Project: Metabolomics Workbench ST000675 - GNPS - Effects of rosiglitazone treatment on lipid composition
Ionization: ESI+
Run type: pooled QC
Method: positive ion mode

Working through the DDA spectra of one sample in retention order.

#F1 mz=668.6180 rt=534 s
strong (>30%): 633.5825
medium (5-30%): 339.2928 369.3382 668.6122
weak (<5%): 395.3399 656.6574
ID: Ion C41H82NO5+, likely [M+NH4]+ of C41H78O5; structure open. Class: Glycerolipids. Confidence 0.99.
Peak assignments: 339.2928 C24H37N+•; 369.3382 C23H45O3+; 633.5825 C41H77O4+; 668.6122 C41H82NO5+ precursor

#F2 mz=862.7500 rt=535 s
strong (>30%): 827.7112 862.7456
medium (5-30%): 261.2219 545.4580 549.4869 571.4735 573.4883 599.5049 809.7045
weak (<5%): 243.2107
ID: Ion C53H100NO7+, likely [M+NH4]+ of C53H96O7; structure open. Confidence 0.94.
Peak assignments: 261.2219 C18H29O+; 545.4580 C35H61O4+; 549.4869 C35H65O4+; 573.4883 C37H65O4+; 809.7045 C53H93O5+; 827.7112 C53H95O6+; 862.7456 C53H100NO7+ precursor

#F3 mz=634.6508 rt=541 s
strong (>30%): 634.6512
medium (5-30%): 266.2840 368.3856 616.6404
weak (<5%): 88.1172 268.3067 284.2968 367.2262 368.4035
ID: Composition C42H84NO2+; not identified further. Confidence 1.00.
Peak assignments: 266.2840 C18H36N+; 284.2968 C18H38NO+; 616.6404 C42H82NO+; 634.6512 C42H84NO2+ precursor

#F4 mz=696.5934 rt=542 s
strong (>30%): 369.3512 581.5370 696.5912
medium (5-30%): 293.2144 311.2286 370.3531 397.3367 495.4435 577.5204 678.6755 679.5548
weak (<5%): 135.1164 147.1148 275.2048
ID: Composition C45H78NO4+; not identified further. Class: Steroids and steroid derivatives. Confidence 0.96.
Peak assignments: 135.1164 C10H15+; 293.2144 C21H27N+•; 369.3512 C27H45+; 495.4435 C31H59O4+; 577.5204 C37H69O4+; 696.5912 C45H78NO4+ precursor

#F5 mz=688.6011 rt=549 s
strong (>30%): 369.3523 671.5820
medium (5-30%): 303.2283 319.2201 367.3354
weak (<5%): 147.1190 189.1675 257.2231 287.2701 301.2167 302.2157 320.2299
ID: [M+NH4]+ of CE 20:5, C47H74O2 (rule-based lipid annotation).
Peak assignments: 367.3354 C27H43+; 369.3523 C27H45+; 671.5820 C47H75O2+

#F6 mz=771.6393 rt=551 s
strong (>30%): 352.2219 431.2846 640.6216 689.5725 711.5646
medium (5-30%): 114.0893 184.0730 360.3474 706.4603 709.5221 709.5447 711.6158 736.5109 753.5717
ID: Composition C51H83N2O3+; not identified further. This ion alone may not settle the call. Confidence 0.94.
Peak assignments: 360.3474 C21H46NO3+; 431.2846 C29H37NO2+•; 689.5725 C46H75NO3+•; 711.5646 C48H73NO3+•; 711.6158 C49H79N2O+

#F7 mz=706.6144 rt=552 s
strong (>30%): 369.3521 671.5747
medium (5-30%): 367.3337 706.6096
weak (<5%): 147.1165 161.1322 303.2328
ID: Lipid CE 20:4;O (C47H76O3, [M+NH4]+); chains and positions are not fixed. Confidence 0.99.
Peak assignments: 303.2328 C20H31O2+; 369.3521 C27H45+; 671.5747 C47H75O2+; 706.6096 C47H80NO3+ precursor

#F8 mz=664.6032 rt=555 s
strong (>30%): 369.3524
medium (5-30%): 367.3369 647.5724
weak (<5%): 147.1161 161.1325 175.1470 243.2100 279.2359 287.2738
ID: Level 3: CE 18:3 | C45H74O2 | [M+NH4]+.
Peak assignments: 367.3369 C27H43+; 369.3524 C27H45+; 647.5724 C45H75O2+

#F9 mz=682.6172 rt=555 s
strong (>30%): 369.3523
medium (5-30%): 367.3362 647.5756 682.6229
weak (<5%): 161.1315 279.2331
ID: Lipid CE 18:2;O (C45H76O3, [M+NH4]+); chains and positions are not fixed. Confidence 0.96.
Peak assignments: 367.3362 C27H43+; 369.3523 C27H45+; 647.5756 C45H75O2+

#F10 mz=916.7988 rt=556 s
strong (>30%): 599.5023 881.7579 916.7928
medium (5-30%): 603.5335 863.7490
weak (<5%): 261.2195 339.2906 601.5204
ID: Tentative composition C57H106NO7+.
Peak assignments: 599.5023 C39H67O4+; 601.5204 C39H69O4+; 603.5335 C39H71O4+; 863.7490 C57H99O5+; 881.7579 C57H101O6+; 916.7928 C57H106NO7+ precursor

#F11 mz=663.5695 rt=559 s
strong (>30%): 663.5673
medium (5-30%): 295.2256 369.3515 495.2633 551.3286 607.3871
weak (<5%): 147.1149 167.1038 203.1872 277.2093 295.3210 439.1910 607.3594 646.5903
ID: Ion C45H75O3+, likely [M+H]+ of C45H74O3; structure open. Class: Steroids and steroid derivatives. Confidence 0.95.
Peak assignments: 295.2256 C18H31O3+; 369.3515 C27H45+; 663.5673 C45H75O3+ precursor

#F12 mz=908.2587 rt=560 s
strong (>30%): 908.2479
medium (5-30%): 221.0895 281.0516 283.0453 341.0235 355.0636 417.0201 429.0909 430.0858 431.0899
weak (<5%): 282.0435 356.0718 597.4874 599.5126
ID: Unknown.

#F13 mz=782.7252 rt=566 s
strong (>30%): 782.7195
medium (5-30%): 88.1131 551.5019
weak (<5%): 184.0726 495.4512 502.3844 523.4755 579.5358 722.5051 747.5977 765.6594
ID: Composition C48H96NO6+; not identified further. Confidence 0.99.
Peak assignments: 184.0726 C9H12O4+•; 523.4755 C33H63O4+; 551.5019 C35H67O4+; 782.7195 C48H96NO6+ precursor

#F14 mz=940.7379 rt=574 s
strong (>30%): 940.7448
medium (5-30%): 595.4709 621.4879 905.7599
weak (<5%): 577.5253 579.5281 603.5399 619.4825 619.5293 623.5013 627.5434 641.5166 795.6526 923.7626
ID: Composition C61H98NO6+; not identified further. Class: Glycerolipids. Confidence 0.93.
Peak assignments: 577.5253 C40H67NO+•; 595.4709 C39H63O4+; 619.4825 C37H65NO6+•; 619.5293 C39H71O5+; 621.4879 C41H65O4+; 623.5013 C41H67O4+; 641.5166 C41H69O5+; 795.6526 C51H87O6+; 940.7448 C61H98NO6+ precursor

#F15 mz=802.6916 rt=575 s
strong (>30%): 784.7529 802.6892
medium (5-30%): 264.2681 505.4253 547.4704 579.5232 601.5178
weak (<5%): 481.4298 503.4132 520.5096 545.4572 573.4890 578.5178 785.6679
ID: Level 3: TG 47:4 | C50H88O6 | [M+NH4]+.
Peak assignments: 264.2681 C18H34N+; 503.4132 C32H55O4+; 505.4253 C32H57O4+; 520.5096 C34H66NO2+; 545.4572 C35H61O4+; 547.4704 C35H63O4+; 573.4890 C37H65O4+; 578.5178 C36H68NO4+; 601.5178 C39H69O4+; 785.6679 C50H89O6+; 802.6892 C50H92NO6+ precursor

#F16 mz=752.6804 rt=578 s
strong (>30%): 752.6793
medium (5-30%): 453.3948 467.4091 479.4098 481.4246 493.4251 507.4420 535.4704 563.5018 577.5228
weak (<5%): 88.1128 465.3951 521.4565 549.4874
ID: Composition C46H90NO6+; not identified further. Class: Glycerolipids. Confidence 1.00.
Peak assignments: 453.3948 C28H53O4+; 465.3951 C29H53O4+; 467.4091 C29H55O4+; 479.4098 C30H55O4+; 481.4246 C30H57O4+; 493.4251 C31H57O4+; 507.4420 C32H59O4+; 521.4565 C33H61O4+; 535.4704 C34H63O4+; 549.4874 C35H65O4+; 563.5018 C36H67O4+; 577.5228 C37H69O4+; 752.6793 C46H90NO6+ precursor

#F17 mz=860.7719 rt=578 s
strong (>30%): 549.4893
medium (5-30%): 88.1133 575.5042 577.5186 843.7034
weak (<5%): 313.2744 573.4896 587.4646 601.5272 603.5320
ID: Ion C54H102NO6+, likely [M+NH4]+ of C54H98O6; structure open. Class: Glycerolipids. Confidence 0.95.
Peak assignments: 549.4893 C35H65O4+; 575.5042 C37H67O4+; 577.5186 C37H69O4+

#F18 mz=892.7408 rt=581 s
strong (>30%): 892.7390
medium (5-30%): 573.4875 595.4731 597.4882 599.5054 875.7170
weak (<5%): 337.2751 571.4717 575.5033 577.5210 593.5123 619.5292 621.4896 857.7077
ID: triacylglycerol; TG 54:8; C57H94O6; [M+NH4]+.
Peak assignments: 337.2751 C21H37O3+; 571.4717 C37H63O4+; 573.4875 C37H65O4+; 575.5033 C37H67O4+; 577.5210 C37H69O4+; 593.5123 C37H69O5+; 595.4731 C39H63O4+; 597.4882 C39H65O4+; 599.5054 C39H67O4+; 619.5292 C39H71O5+; 621.4896 C41H65O4+; 857.7077 C57H93O5+; 875.7170 C57H95O6+; 892.7390 C57H98NO6+ precursor

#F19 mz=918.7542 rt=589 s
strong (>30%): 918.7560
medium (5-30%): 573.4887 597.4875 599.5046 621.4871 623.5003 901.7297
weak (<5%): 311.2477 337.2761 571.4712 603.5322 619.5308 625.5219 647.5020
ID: Level 3: TG 56:9 | C59H96O6 | [M+NH4]+.
Peak assignments: 337.2761 C21H37O3+; 571.4712 C37H63O4+; 573.4887 C37H65O4+; 597.4875 C39H65O4+; 599.5046 C39H67O4+; 603.5322 C39H71O4+; 619.5308 C39H71O5+; 621.4871 C41H65O4+; 623.5003 C41H67O4+; 625.5219 C41H69O4+; 647.5020 C43H67O4+; 901.7297 C59H97O6+; 918.7560 C59H100NO6+ precursor

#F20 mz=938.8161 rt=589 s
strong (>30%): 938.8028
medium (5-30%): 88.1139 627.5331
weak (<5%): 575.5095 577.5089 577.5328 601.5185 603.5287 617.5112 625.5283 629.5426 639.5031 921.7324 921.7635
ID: Composition C60H108NO6+; not identified further. Class: Glycerolipids. Confidence 0.98.
Peak assignments: 577.5328 C41H69O+; 601.5185 C39H69O4+; 617.5112 C39H69O5+; 627.5331 C41H71O4+; 639.5031 C41H67O5+

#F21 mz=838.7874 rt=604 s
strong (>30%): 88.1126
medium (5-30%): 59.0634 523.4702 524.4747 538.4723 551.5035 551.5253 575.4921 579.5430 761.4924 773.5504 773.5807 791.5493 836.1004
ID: Composition C52H104NO6+; not identified further. Class: Glycerolipids. Confidence 0.97.
Peak assignments: 523.4702 C33H63O4+; 551.5035 C35H67O4+

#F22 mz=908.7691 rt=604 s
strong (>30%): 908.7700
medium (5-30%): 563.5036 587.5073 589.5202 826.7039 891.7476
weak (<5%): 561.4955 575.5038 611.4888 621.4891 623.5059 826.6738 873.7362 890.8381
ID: Composition C58H102NO6+; not identified further. Confidence 0.97.
Peak assignments: 563.5036 C36H67O4+; 575.5038 C37H67O4+; 589.5202 C38H69O4+; 611.4888 C39H65NO4+•; 621.4891 C41H65O4+; 623.5059 C41H67O4+; 826.7039 C56H92NO3+; 873.7362 C58H97O5+; 891.7476 C58H99O6+; 908.7700 C58H102NO6+ precursor

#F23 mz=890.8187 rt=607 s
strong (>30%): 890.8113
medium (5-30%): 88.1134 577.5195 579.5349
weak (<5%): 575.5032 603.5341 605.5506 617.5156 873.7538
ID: Composition C56H108NO6+; not identified further. Class: Glycerolipids. Confidence 0.98.
Peak assignments: 575.5032 C37H67O4+; 577.5195 C37H69O4+; 579.5349 C37H71O4+; 603.5341 C39H71O4+; 605.5506 C39H73O4+; 890.8113 C56H108NO6+ precursor

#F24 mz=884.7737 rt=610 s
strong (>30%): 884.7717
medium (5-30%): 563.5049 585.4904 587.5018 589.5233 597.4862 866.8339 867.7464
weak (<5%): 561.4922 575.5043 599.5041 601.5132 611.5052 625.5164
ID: Lipid: TG 53:5 (C56H98O6, [M+NH4]+).
Peak assignments: 561.4922 C36H65O4+; 563.5049 C36H67O4+; 575.5043 C37H67O4+; 585.4904 C38H65O4+; 587.5018 C38H67O4+; 589.5233 C38H69O4+; 597.4862 C39H65O4+; 599.5041 C39H67O4+; 611.5052 C40H67O4+; 625.5164 C41H69O4+; 867.7464 C56H99O6+; 884.7717 C56H102NO6+ precursor

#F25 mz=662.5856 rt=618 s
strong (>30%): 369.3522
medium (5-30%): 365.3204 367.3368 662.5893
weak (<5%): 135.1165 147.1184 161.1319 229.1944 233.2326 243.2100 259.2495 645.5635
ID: Level 3: CE 18:4 | C45H72O2 | [M+NH4]+.
Peak assignments: 365.3204 C27H41+; 367.3368 C27H43+; 369.3522 C27H45+; 645.5635 C45H73O2+; 662.5893 C45H76NO2+ precursor

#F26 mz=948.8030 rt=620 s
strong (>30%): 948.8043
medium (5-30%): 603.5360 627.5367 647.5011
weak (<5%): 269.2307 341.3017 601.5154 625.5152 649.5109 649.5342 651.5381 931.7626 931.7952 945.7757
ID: Level 3: TG 58:8 | C61H102O6 | [M+NH4]+. Sum composition; the individual chains are not resolved.
Peak assignments: 603.5360 C39H71O4+; 627.5367 C41H71O4+; 647.5011 C43H67O4+; 649.5109 C42H67NO4+•; 651.5381 C43H71O4+; 931.7952 C61H105NO5+•; 948.8043 C61H106NO6+ precursor

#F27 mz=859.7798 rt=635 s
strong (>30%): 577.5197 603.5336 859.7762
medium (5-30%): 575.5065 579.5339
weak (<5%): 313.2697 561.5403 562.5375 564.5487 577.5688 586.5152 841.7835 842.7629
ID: Ion C55H103O6+, likely [M+H]+ of C55H102O6; structure open. Class: Glycerolipids. Confidence 0.97.
Peak assignments: 575.5065 C37H67O4+; 577.5197 C37H69O4+; 579.5339 C37H71O4+; 603.5336 C39H71O4+; 859.7762 C55H103O6+ precursor

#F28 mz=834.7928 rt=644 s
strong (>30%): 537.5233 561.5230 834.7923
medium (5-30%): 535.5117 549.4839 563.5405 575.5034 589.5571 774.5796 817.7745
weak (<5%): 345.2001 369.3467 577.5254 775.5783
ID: Ion C53H104NO5+, likely [M+NH4]+ of C53H100O5; structure open. Class: Glycerolipids. Confidence 0.99.
Peak assignments: 535.5117 C35H67O3+; 537.5233 C35H69O3+; 561.5230 C37H69O3+; 563.5405 C37H71O3+; 589.5571 C39H73O3+; 834.7923 C53H104NO5+ precursor

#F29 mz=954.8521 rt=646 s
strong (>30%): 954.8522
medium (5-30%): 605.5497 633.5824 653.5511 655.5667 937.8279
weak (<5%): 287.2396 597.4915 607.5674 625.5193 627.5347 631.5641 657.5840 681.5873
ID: Level 3: TG 58:5 | C61H108O6 | [M+NH4]+. Only the total of carbons and double bonds is known.
Peak assignments: 597.4915 C39H65O4+; 605.5497 C39H73O4+; 607.5674 C39H75O4+; 625.5193 C41H69O4+; 627.5347 C41H71O4+; 631.5641 C41H75O4+; 633.5824 C41H77O4+; 653.5511 C43H73O4+; 655.5667 C43H75O4+; 657.5840 C43H77O4+; 681.5873 C45H77O4+; 937.8279 C61H109O6+; 954.8522 C61H112NO6+ precursor

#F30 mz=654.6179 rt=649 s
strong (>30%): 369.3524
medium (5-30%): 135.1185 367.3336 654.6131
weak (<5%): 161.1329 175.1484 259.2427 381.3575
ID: Fragments are those of a cholesteryl ester. Mass fits CE 17:1, C44H76O2, as [M+NH4]+.
Peak assignments: 369.3524 C27H45+; 654.6131 C44H80NO2+ precursor

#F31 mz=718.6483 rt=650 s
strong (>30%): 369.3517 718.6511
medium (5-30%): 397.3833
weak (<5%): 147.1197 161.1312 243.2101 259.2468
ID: Fragments are those of a cholesteryl ester. Mass fits CE 22:4, C49H80O2, as [M+NH4]+. The chain is known only by its carbons and double bonds.
Peak assignments: 369.3517 C27H45+; 397.3833 C29H49+; 718.6511 C49H84NO2+ precursor

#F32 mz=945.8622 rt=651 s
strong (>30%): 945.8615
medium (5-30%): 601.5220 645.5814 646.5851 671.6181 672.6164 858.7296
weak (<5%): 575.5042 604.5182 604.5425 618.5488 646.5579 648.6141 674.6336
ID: Composition C59H113N2O6+; not identified further. This ion alone may not settle the call. Confidence 0.96.
Peak assignments: 601.5220 C39H69O4+; 604.5182 C37H68N2O4+•; 618.5488 C39H72NO4+; 646.5579 C41H74O5+•; 671.6181 C41H83O6+; 672.6164 C40H82NO6+; 945.8615 C59H113N2O6+ precursor

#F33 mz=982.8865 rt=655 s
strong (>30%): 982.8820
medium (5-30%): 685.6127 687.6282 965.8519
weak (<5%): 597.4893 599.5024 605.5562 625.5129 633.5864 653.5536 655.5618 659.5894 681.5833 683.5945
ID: Composition C63H116NO6+; not identified further. Class: Glycerolipids. Confidence 0.99.
Peak assignments: 597.4893 C39H65O4+; 599.5024 C39H67O4+; 605.5562 C42H71NO+•; 653.5536 C43H73O4+; 659.5894 C42H77NO4+•; 681.5833 C45H77O4+; 683.5945 C45H79O4+; 685.6127 C45H81O4+; 687.6282 C45H83O4+; 965.8519 C63H113O6+; 982.8820 C63H116NO6+ precursor
